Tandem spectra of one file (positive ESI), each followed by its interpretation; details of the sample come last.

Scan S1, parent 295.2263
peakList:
- [277.2159, 1000, "C18H29O2+ loss of H2O"]
- [151.1118, 525, "C10H15O+"]
- [93.0700, 394, "C7H9+"]
- [81.0701, 358, "C6H9+"]
- [95.0855, 334, "C7H11+"]
- [161.1327, 313, "C12H17+"]
- [107.0856, 303, "C8H11+"]
- [95.0492, 259, "C6H7O+"]
- [135.1168, 246, "C10H15+"]
- [147.1170, 239, "C11H15+"]
- [133.1012, 233, "C10H13+"]
- [79.0545, 231, "C6H7+"]
- [295.2269, 227, "precursor"]
- [99.0805, 191, "C6H11O+"]
- [109.1013, 191, "C8H13+"]
- [81.0338, 178, "C5H5O+"]
- [149.1328, 171, "C11H17+"]
- [91.0544, 168, "C7H7+"]
- [105.0699, 163, "C8H9+"]
- [119.0856, 154, "C9H11+"]
- [121.1012, 146, "C9H13+"]
- [179.1434, 138, "C12H19O+"]
Result: Ion formula C18H31O3+; adduct and structure open. Class: Fatty Acyls. (p = 1.00). Observed at 5.3 min.

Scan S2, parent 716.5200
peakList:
- [575.5042, 1000, "C37H67O4+"]
- [95.0856, 224, "C7H11+"]
- [81.0701, 203, "C6H9+"]
- [109.1012, 106, "C8H13+"]
- [83.0857, 90, "C6H11+"]
- [85.1014, 58, "C6H13+"]
- [123.1170, 55, "C9H15+"]
- [97.1012, 48, "C7H13+"]
- [306.2784, 46, "C20H36NO+"]
- [93.0700, 42, "C7H9+"]
- [79.0544, 36]
- [263.2360, 36]
- [107.0855, 33]
- [601.5095, 30]
- [133.1015, 29]
- [121.1012, 27]
- [239.2365, 27]
- [91.0542, 25]
- [137.1329, 23]
- [135.1170, 23]
- [447.3467, 23]
- [161.1328, 21]
Result: phosphatidylethanolamine; PE 34:2; C39H74NO8P; [M+H]+. Observed at 5.4 min.

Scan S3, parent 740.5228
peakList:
- [599.5041, 1000, "C39H67O4+"]
- [81.0701, 329, "C6H9+"]
- [95.0856, 286, "C7H11+"]
- [306.2786, 119, "C20H36NO+"]
- [109.1013, 116, "C8H13+"]
- [93.0700, 98, "C7H9+"]
- [123.1169, 80, "C9H15+"]
- [79.0545, 75, "C6H7+"]
- [121.1012, 73, "C9H13+"]
- [107.0855, 68, "C8H11+"]
- [337.2738, 59, "C21H37O3+"]
- [263.2368, 59, "C18H31O+"]
- [83.0857, 59, "C6H11+"]
- [133.1012, 57, "C10H13+"]
- [91.0543, 51, "C7H7+"]
- [135.1169, 49, "C10H15+"]
- [119.0857, 43, "C9H11+"]
- [147.1170, 41, "C11H15+"]
- [105.0699, 36]
- [137.1326, 36]
- [161.1328, 35]
- [97.1013, 30]
Result: [M+H]+ of PE 36:4, C41H74NO8P (rule-based lipid annotation). Observed at 5.4 min.

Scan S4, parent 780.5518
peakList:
- [146.9819, 1000, "C2H5NaO4P+"]
- [597.4861, 548]
- [86.0966, 395, "C5H12N+"]
- [721.4787, 355, "C39H71NaO8P+ loss of C3H9N"]
- [780.5526, 320, "precursor"]
- [575.5040, 136]
- [184.0735, 120]
- [95.0856, 99, "C7H11+"]
- [81.0701, 89, "C6H9+"]
- [109.1012, 51, "C8H13+"]
- [465.2388, 32]
- [83.0856, 27]
- [85.1014, 25]
- [93.0698, 22]
- [123.1170, 19]
- [79.0546, 17]
- [97.1011, 17]
- [107.0856, 16]
- [121.1013, 14]
- [447.3465, 13]
- [133.1012, 13]
- [137.1325, 12]
Result: Likely formula C42H80NO8P ([M+Na]+, ion C42H80NNaO8P+). (p = 0.99). Observed at 5.4 min.

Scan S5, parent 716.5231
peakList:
- [575.5040, 1000, "C37H67O4+"]
- [95.0856, 225, "C7H11+"]
- [81.0701, 219, "C6H9+"]
- [109.1013, 121, "C8H13+"]
- [83.0857, 76, "C6H11+"]
- [123.1169, 73, "C9H15+"]
- [85.1013, 66, "C6H13+"]
- [93.0700, 45, "C7H9+"]
- [97.1010, 44, "C7H13+"]
- [79.0544, 44, "C6H7+"]
- [306.2795, 43, "C20H36NO+"]
- [239.2374, 40, "C16H31O+"]
- [601.5157, 35]
- [121.1011, 32]
- [133.1011, 31]
- [137.1329, 30]
- [263.2372, 29]
- [107.0856, 25]
- [135.1169, 25]
- [161.1327, 23]
- [91.0542, 21]
- [282.2784, 20]
Result: Level 3: PE 34:2 | C39H74NO8P | [M+H]+. Observed at 5.4 min.

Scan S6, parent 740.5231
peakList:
- [599.5040, 1000, "C39H67O4+"]
- [81.0701, 337, "C6H9+"]
- [95.0856, 292, "C7H11+"]
- [109.1013, 127, "C8H13+"]
- [306.2786, 107, "C20H36NO+"]
- [93.0700, 95, "C7H9+"]
- [123.1169, 78, "C9H15+"]
- [121.1012, 76, "C9H13+"]
- [79.0544, 74, "C6H7+"]
- [107.0856, 71, "C8H11+"]
- [263.2369, 60, "C18H31O+"]
- [337.2737, 57, "C21H37O3+"]
- [133.1013, 56, "C10H13+"]
- [83.0857, 55, "C6H11+"]
- [91.0542, 53, "C7H7+"]
- [135.1168, 52, "C10H15+"]
- [105.0699, 43, "C8H9+"]
- [119.0856, 39]
- [147.1171, 37]
- [161.1326, 33]
- [97.1012, 30]
- [163.1483, 30]
Result: [M+H]+ of PE 36:4, C41H74NO8P (rule-based lipid annotation). Sum composition; the individual chains are not resolved. Observed at 5.5 min.

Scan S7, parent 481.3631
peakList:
- [86.0966, 1000, "C5H12N+"]
- [348.3262, 214, "C23H42NO+"]
- [317.2445, 76, "C16H33N2O4+"]
- [376.3213, 46, "C24H42NO2+"]
- [88.1119, 43, "C5H14N+"]
- [463.3500, 34]
- [318.2483, 18]
- [201.1243, 14]
- [106.0498, 13]
Result: Formula C27H48N2O5 ([M+H]+), rings plus double bonds: 5. No structure assigned. Observed at 5.5 min.

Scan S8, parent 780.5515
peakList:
- [146.9819, 1000, "C2H5NaO4P+"]
- [597.4859, 574]
- [86.0965, 410, "C5H12N+"]
- [721.4783, 386, "C39H71NaO8P+ loss of C3H9N"]
- [780.5520, 354, "precursor"]
- [184.0735, 156]
- [575.5041, 143]
- [81.0701, 107, "C6H9+"]
- [95.0855, 99, "C7H11+"]
- [109.1013, 52, "C8H13+"]
- [83.0858, 38]
- [465.2361, 36]
- [123.1167, 32]
- [85.1013, 28]
- [97.1013, 24]
- [107.0856, 20]
- [124.9998, 20]
- [93.0699, 19]
- [79.0544, 18]
- [91.0541, 14]
- [441.2385, 13]
- [121.1014, 12]
Result: Likely formula C42H80NO8P ([M+Na]+, ion C42H80NNaO8P+). Class: Glycerophospholipids. (p = 0.99). Observed at 5.5 min.

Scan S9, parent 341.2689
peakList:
- [277.2159, 1000, "C18H29O2+ loss of C2H8O2"]
- [309.2418, 515, "C19H33O3+ loss of CH4O"]
- [121.1013, 214, "C9H13+"]
- [139.1118, 193, "C9H15O+"]
- [151.1119, 143, "C10H15O+"]
- [81.0700, 109, "C6H9+"]
- [95.0856, 101, "C7H11+"]
- [93.0699, 101, "C7H9+"]
- [217.1435, 97, "C11H21O4+"]
- [99.0805, 76, "C6H11O+"]
- [341.2677, 62, "precursor"]
- [221.1539, 61]
- [109.1012, 57, "C8H13+"]
- [137.0961, 52, "C9H13O+"]
- [79.0544, 51, "C6H7+"]
- [97.1012, 50, "C7H13+"]
- [95.0492, 49, "C6H7O+"]
- [107.0855, 46, "C8H11+"]
- [133.1011, 43, "C10H13+"]
- [149.0961, 42, "C10H13O+"]
- [135.1170, 42, "C10H15+"]
- [131.0857, 32]
Result: Likely formula C20H36O4 ([M+H]+, ion C20H37O4+). (p = 0.96). Observed at 5.5 min.

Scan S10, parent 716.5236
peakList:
- [575.5038, 1000, "C37H67O4+"]
- [95.0856, 223, "C7H11+"]
- [81.0701, 209, "C6H9+"]
- [109.1013, 118, "C8H13+"]
- [83.0856, 68, "C6H11+"]
- [85.1014, 57, "C6H13+"]
- [123.1169, 56, "C9H15+"]
- [97.1013, 53, "C7H13+"]
- [306.2784, 47, "C20H36NO+"]
- [93.0699, 44, "C7H9+"]
- [601.5142, 40]
- [107.0858, 34]
- [121.1010, 31]
- [79.0544, 30]
- [263.2368, 29]
- [137.1326, 25]
- [239.2377, 24]
- [135.1170, 22]
- [313.2737, 22]
- [91.0543, 22]
- [282.2779, 21]
- [447.3481, 20]
Result: Lipid: PE 34:2 (C39H74NO8P, [M+H]+). Observed at 5.5 min.

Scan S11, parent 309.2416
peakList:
- [277.2158, 1000, "C18H29O2+ loss of CH4O"]
- [179.1431, 626, "C12H19O+"]
- [151.1118, 509, "C10H15O+"]
- [93.0699, 377, "C7H9+"]
- [81.0700, 358, "C6H9+"]
- [107.0855, 306, "C8H11+"]
- [135.1168, 279, "C10H15+"]
- [99.0805, 257, "C6H11O+"]
- [121.1012, 243, "C9H13+"]
- [79.0544, 237, "C6H7+"]
- [95.0855, 229, "C7H11+"]
- [95.0491, 207, "C6H7O+"]
- [133.1012, 204, "C10H13+"]
- [161.1326, 189, "C12H17+"]
- [109.1012, 183, "C8H13+"]
- [105.0699, 168, "C8H9+"]
- [147.1168, 163, "C11H15+"]
- [81.0337, 146, "C5H5O+"]
- [91.0542, 141, "C7H7+"]
- [149.1326, 140, "C11H17+"]
- [119.0855, 136, "C9H11+"]
- [125.0961, 124, "C8H13O+"]
Result: Ion formula C19H33O3+; adduct and structure open. Class: Fatty Acyls. (p = 1.00). Observed at 5.5 min.

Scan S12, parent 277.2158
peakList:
- [277.2159, 1000, "precursor"]
- [93.0699, 582, "C7H9+"]
- [81.0700, 435, "C6H9+"]
- [151.1119, 392, "C10H15O+"]
- [107.0856, 381, "C8H11+"]
- [95.0492, 310, "C6H7O+"]
- [79.0544, 305, "C6H7+"]
- [135.1168, 269, "C10H15+"]
- [81.0337, 269, "C5H5O+"]
- [121.1011, 266, "C9H13+"]
- [95.0855, 261, "C7H11+"]
- [133.1012, 211, "C10H13+"]
- [105.0700, 208, "C8H9+"]
- [109.1013, 192, "C8H13+"]
- [179.1432, 184, "C12H19O+ loss of C6H10O"]
- [161.1326, 184, "C12H17+"]
- [91.0542, 179, "C7H7+"]
- [147.1169, 178, "C11H15+"]
- [165.1277, 160, "C11H17O+"]
- [119.0857, 158, "C9H11+"]
- [149.1326, 153, "C11H17+"]
- [83.0493, 106, "C5H7O+"]
Result: Ion formula C18H29O2+; adduct and structure open. (p = 1.00). Observed at 5.5 min.

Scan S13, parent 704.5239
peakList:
- [575.5036, 1000, "C37H67O4+"]
- [95.0856, 204, "C7H11+"]
- [81.0700, 175, "C6H9+"]
- [109.1013, 110, "C8H13+"]
- [169.0262, 73, "C4H10O5P+"]
- [83.0859, 61, "C6H11+"]
- [123.1168, 59, "C9H15+"]
- [85.1011, 58, "C6H13+"]
- [93.0700, 41, "C7H9+"]
- [263.2368, 37]
- [184.0726, 35]
- [105.0700, 33]
- [79.0543, 30]
- [133.1011, 28]
- [137.1324, 28]
- [447.3468, 18]
- [91.0541, 17]
- [97.1012, 16]
- [239.2360, 15]
- [121.1009, 15]
- [107.0852, 14]
- [161.1325, 13]
Result: Ion formula C38H75NO8P+; adduct and structure open. Class: Glycerophospholipids. (p = 1.00). Observed at 5.6 min.

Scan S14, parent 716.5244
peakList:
- [575.5039, 1000, "C37H67O4+"]
- [95.0856, 273, "C7H11+"]
- [81.0701, 244, "C6H9+"]
- [109.1013, 149, "C8H13+"]
- [83.0858, 94, "C6H11+"]
- [123.1166, 71, "C9H15+"]
- [93.0702, 68, "C7H9+"]
- [85.1012, 63, "C6H13+"]
- [601.5147, 55]
- [306.2789, 53, "C20H36NO+"]
- [97.1012, 52, "C7H13+"]
- [89.0598, 45]
- [107.0856, 41, "C8H11+"]
- [79.0546, 40, "C6H7+"]
- [447.3474, 39]
- [121.1014, 39]
- [137.1327, 36]
- [133.1016, 36]
- [86.0966, 24]
- [239.2366, 21]
- [263.2367, 19]
- [337.2719, 18]
Result: Fragments are those of a phosphatidylethanolamine. Mass fits PE 34:2, C39H74NO8P, as [M+H]+. Observed at 5.6 min.

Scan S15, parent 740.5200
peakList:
- [599.5039, 1000, "C39H67O4+"]
- [81.0701, 308, "C6H9+"]
- [95.0856, 273, "C7H11+"]
- [109.1012, 118, "C8H13+"]
- [93.0700, 112, "C7H9+"]
- [306.2787, 93, "C20H36NO+"]
- [123.1170, 78, "C9H15+"]
- [79.0544, 77, "C6H7+"]
- [121.1013, 77, "C9H13+"]
- [107.0856, 66, "C8H11+"]
- [263.2377, 57, "C18H31O+"]
- [133.1013, 56, "C10H13+"]
- [83.0857, 54, "C6H11+"]
- [175.1488, 38]
- [105.0701, 36]
- [91.0544, 35]
- [149.1327, 35]
- [161.1327, 34]
- [147.1170, 33]
- [135.1171, 33]
- [337.2740, 32]
- [410.2703, 32]
Result: [M+H]+ of PE 36:4, C41H74NO8P (rule-based lipid annotation). Observed at 5.6 min.

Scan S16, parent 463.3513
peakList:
- [463.3536, 1000, "precursor"]
- [112.0370, 137, "C3H7NNaO2+"]
- [392.3137, 112, "C22H43NNaO3+ loss of C3H5NO"]
- [300.2373, 36]
- [299.2335, 22]
- [350.2647, 20]
- [373.3213, 12, "C24H41N2O+ loss of CH7NaO3"]
- [417.3406, 12]
Result: Likely formula C25H48N2O4 ([M+Na]+, ion C25H48N2NaO4+). Class: Carboxylic acids and derivatives. (p = 0.99). Observed at 5.7 min.
Possible structures for C25H48N2O4 [M+Na]+ (probability): CCCCCCCCCCCCCCCC(=O)NC(C(=O)NC(C)C(=O)O)C(C)CC (in silico): 0.07; CCCCCCCCCCCCCCCC(=O)NC(CC(C)C)C(=O)NC(C)C(=O)O (in silico): 0.06; not listed: 0.87

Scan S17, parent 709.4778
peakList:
- [597.4848, 1000]
- [134.9818, 949, "CH5NaO4P+"]
- [709.4727, 358, "precursor"]
- [575.5057, 193, "C37H67O4+"]
- [95.0855, 183, "C7H11+"]
- [81.0701, 77, "C6H9+"]
- [649.4870, 70]
- [649.3890, 67]
- [391.2888, 57]
- [123.1158, 50]
- [322.8193, 50]
- [235.0538, 45]
- [109.1009, 44, "C8H13+"]
Result: Likely formula C38H71O8P ([M+Na]+, ion C38H71NaO8P+). Class: Glycerophospholipids. (p = 0.98). Observed at 5.7 min.
Possible structures for C38H71O8P [M+Na]+ (probability): CCCCCC=CCC=CCCCCCCCC(=O)OC(COC(=O)CCCCCCCCCCCCCCC)COP(=O)(O)OC: 0.30; CCCCCC=CCC=CCCCCCCCC(=O)OCC(COP(=O)(O)OC)OC(=O)CCCCCCCCCCCCCCC (in silico): 0.05; CCCCCCC=CCC=CCCCCCCCC(=O)OC(COC(=O)CCCCCCCCCCCCCC)COP(=O)(O)OC: 0.04; CCCCCC=CCC=CCCCCCCCCCC(=O)OC(COC(=O)CCCCCCCCCCCCC)COP(=O)(O)OC: 0.03; not listed: 0.58

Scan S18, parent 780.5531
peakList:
- [184.0735, 1000, "C5H15NO4P+"]
- [86.0965, 156, "C5H12N+"]
- [146.9819, 114]
- [597.4876, 63]
- [780.5492, 51, "precursor"]
- [124.9999, 50, "C2H6O4P+"]
- [721.4801, 41, "C41H70O8P+ loss of C3H9N"]
- [575.5028, 18]
Result: Likely formula C44H78NO8P ([M+H]+, ion C44H79NO8P+). Class: Glycerophospholipids. (p = 0.98). Observed at 5.7 min.

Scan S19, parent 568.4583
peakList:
- [368.3527, 1000, "C23H46NO2+"]
- [568.4585, 580, "precursor"]
- [311.2940, 522, "C20H39O2+"]
- [123.1169, 286, "C9H15+"]
- [102.0914, 274, "C5H12NO+"]
- [81.0701, 124, "C6H9+"]
- [84.0810, 52, "C5H10N+"]
- [89.0598, 39]
- [394.3669, 36]
- [95.0855, 32]
- [86.0965, 31]
- [85.1010, 22]
- [328.3206, 20]
- [128.1065, 18]
- [133.0852, 17]
- [97.1008, 15]
Result: Likely formula C33H61NO6 ([M+H]+, ion C33H62NO6+). (p = 0.97). Observed at 5.8 min.
Possible structures for C33H61NO6 [M+H]+ (probability): CCCCCCCCCCCCCCCCCC(=O)OCCN1C(C)(C)CC(OC(=O)CCC(=O)O)CC1(C)C (in silico): 0.22; not listed: 0.78

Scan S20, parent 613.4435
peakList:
- [613.4440, 1000, "precursor"]
- [595.4333, 445, "C36H60NaO5+ loss of H2O"]
- [317.2085, 156, "C18H30NaO3+"]
- [335.2199, 71, "C18H32NaO4+"]
- [319.2248, 32, "C18H32NaO3+"]
- [333.2043, 13]
- [301.2126, 13]
- [195.0995, 10]
- [375.7888, 7]
- [86.0968, 6]
- [429.9467, 6]
Result: Likely formula C36H62O6 ([M+Na]+, ion C36H62NaO6+). Class: Fatty Acyls. (p = 0.96). Observed at 5.8 min.

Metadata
Species: Zea mays, Bacillus subtilis
Acquired on: Q-Exactive
Preparation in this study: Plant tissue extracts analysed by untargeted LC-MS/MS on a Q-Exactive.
Material: seed
Time: time point T4
Dataset: Corn Time Laps II
